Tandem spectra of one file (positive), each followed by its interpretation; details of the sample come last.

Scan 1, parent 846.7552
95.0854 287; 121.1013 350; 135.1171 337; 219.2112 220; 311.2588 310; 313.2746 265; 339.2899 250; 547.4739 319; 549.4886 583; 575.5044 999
Lipid: TG 50:3 (C53H96O6, [M+NH4]+). Retention time: 27.5 min.
Peak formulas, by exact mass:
- m/z 575.5044 C37H67O4+
- m/z 549.4886 C35H65O4+
- m/z 547.4739 C35H63O4+
- m/z 339.2899 C21H39O3+
- m/z 313.2746 C19H37O3+
- m/z 311.2588 C19H35O3+
- m/z 219.2112 C16H27+
- m/z 135.1171 C10H15+
- m/z 121.1013 C9H13+
- m/z 95.0854 C7H11+

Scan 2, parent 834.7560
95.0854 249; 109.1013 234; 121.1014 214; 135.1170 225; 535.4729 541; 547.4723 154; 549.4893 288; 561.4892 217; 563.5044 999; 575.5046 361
Level 3: TG 49:2 | C52H96O6 | [M+NH4]+. Only the total of carbons and double bonds is known. Retention time: 27.5 min.
Peak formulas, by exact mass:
- m/z 575.5046 C37H67O4+
- m/z 563.5044 C36H67O4+
- m/z 561.4892 C36H65O4+
- m/z 549.4893 C35H65O4+
- m/z 547.4723 C35H63O4+
- m/z 535.4729 C34H63O4+
- m/z 135.1170 C10H15+
- m/z 121.1014 C9H13+
- m/z 109.1013 C8H13+
- m/z 95.0854 C7H11+

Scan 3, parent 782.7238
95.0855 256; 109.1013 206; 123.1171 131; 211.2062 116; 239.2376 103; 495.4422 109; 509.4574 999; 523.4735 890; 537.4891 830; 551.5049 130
Lipid: TG 45:0 (C48H92O6, [M+NH4]+). Retention time: 27.5 min.
Peak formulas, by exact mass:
- m/z 551.5049 C35H67O4+
- m/z 537.4891 C34H65O4+
- m/z 523.4735 C33H63O4+
- m/z 509.4574 C32H61O4+
- m/z 495.4422 C31H59O4+
- m/z 239.2376 C16H31O+
- m/z 211.2062 C14H27O+
- m/z 123.1171 C9H15+
- m/z 109.1013 C8H13+
- m/z 95.0855 C7H11+

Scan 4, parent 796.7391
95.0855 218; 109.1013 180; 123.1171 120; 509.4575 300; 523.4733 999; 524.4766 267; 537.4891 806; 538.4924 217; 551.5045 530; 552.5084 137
Level 3: TG 46:0 | C49H94O6 | [M+NH4]+. Only the total of carbons and double bonds is known. Retention time: 27.5 min.
Peak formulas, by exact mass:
- m/z 551.5045 C35H67O4+
- m/z 537.4891 C34H65O4+
- m/z 523.4733 C33H63O4+
- m/z 509.4575 C32H61O4+
- m/z 123.1171 C9H15+
- m/z 109.1013 C8H13+
- m/z 95.0855 C7H11+

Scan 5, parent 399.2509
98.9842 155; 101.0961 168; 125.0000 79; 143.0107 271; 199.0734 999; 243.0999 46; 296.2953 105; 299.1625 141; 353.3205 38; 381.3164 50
Formula C18H39O7P, ion [M+H]+. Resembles Tri(butoxyethyl)phosphate (CCCCOCCOP(=O)(OCCOCCCC)OCCOCCCC) but not peak for peak; possibly an isomer. (Organic acids and derivatives > Organic phosphoric acids and derivatives). Retention time: 27.6 min.
Peak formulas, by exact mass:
- m/z 299.1625 C12H28O6P+
- m/z 243.0999 C8H20O6P+
- m/z 199.0734 C6H16O5P+
- m/z 143.0107 C2H8O5P+
- m/z 125.0000 C2H6O4P+

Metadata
Instrument: LTQ Velos ETD
Run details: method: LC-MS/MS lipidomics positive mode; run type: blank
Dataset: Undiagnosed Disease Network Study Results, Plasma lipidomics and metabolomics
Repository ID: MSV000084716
